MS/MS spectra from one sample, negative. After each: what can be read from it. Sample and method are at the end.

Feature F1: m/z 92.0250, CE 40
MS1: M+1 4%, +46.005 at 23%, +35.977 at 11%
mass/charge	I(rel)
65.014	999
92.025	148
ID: Likely formula C4H3N3 ([M-H]-, ion C4H2N3-). Observed at 0.1 min.
Peaks: 65.014 = C3HN2- (loss of HCN) | 92.025 = C4H2N3- precursor
Structure candidates for C4H3N3 [M-H]-, most likely first: 2-(aminomethylidene)propanedinitrile, N#CC(C#N)=CN: 0.29 | 2-aminobut-2-enedinitrile, N#CC=C(N)C#N: 0.05 | 1H-pyrazole-4-carbonitrile, N#Cc1cn[nH]c1: 0.04 | not listed: 0.62

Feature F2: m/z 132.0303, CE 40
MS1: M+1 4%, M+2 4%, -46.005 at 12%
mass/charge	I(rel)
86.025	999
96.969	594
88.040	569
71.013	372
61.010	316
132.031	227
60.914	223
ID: Composition C4H6NO4-; not identified further. Observed at 0.2 min.
Peaks: 71.013 = C3H3O2- (loss of CH3NO2) | 86.025 = C3H4NO2- (loss of CH2O2) | 88.040 = C3H6NO2- (loss of CO2) | 132.031 = C4H6NO4- precursor

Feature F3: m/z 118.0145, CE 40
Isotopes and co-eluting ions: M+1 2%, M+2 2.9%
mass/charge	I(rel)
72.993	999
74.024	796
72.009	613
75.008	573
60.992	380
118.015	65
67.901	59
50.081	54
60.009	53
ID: Composition C3H4NO4-; not identified further. Observed at 0.3 min.
Peaks: 60.009 = CH2NO2- (loss of C2H2O2) | 60.992 = CHO3- (loss of C2H3NO) | 72.009 = C2H2NO2- (loss of CH2O2) | 72.993 = C2HO3- (loss of CH3NO) | 74.024 = C2H4NO2- (loss of CO2) | 75.008 = C2H3O3- (loss of HNCO) | 118.015 = C3H4NO4- precursor

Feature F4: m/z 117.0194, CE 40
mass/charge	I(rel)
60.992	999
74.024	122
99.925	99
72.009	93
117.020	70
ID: Composition C4H5O4-; not identified further. Observed at 0.1 min.
Peaks: 60.992 = CHO3- (loss of C3H4O) | 117.020 = C4H5O4- precursor

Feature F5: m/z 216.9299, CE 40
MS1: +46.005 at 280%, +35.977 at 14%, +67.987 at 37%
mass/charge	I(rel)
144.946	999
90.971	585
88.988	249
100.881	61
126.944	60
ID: Unassigned. Observed at 0.3 min.

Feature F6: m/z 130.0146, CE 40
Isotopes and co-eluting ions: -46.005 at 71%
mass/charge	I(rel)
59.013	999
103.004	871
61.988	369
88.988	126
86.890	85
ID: Composition C4H4NO4-; not identified further. Observed at 0.3 min.
Peaks: 59.013 = C2H3O2- (loss of C2HNO2) | 88.988 = C2HO4- (loss of C2H3N) | 103.004 = C3H3O4- (loss of HCN)

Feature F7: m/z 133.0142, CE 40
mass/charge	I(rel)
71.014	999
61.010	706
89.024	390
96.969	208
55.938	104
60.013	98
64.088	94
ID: Composition C4H5O5-; not identified further. Observed at 0.4 min.
Peaks: 71.014 = C3H3O2- (loss of CH2O3) | 89.024 = C3H5O3- (loss of CO2)

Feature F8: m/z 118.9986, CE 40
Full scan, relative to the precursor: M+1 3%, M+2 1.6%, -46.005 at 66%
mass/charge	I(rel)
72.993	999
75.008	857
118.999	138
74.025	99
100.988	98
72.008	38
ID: Composition C3H3O5-; not identified further. Observed at 0.4 min.
Peaks: 72.993 = C2HO3- (loss of CH2O2) | 75.008 = C2H3O3- (loss of CO2) | 100.988 = C3HO4- (loss of H2O) | 118.999 = C3H3O5- precursor

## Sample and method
Organism: Canis lupus familiaris
Mass spectrometer: Thermo Q Exactive Orbitrap
Material: serum
This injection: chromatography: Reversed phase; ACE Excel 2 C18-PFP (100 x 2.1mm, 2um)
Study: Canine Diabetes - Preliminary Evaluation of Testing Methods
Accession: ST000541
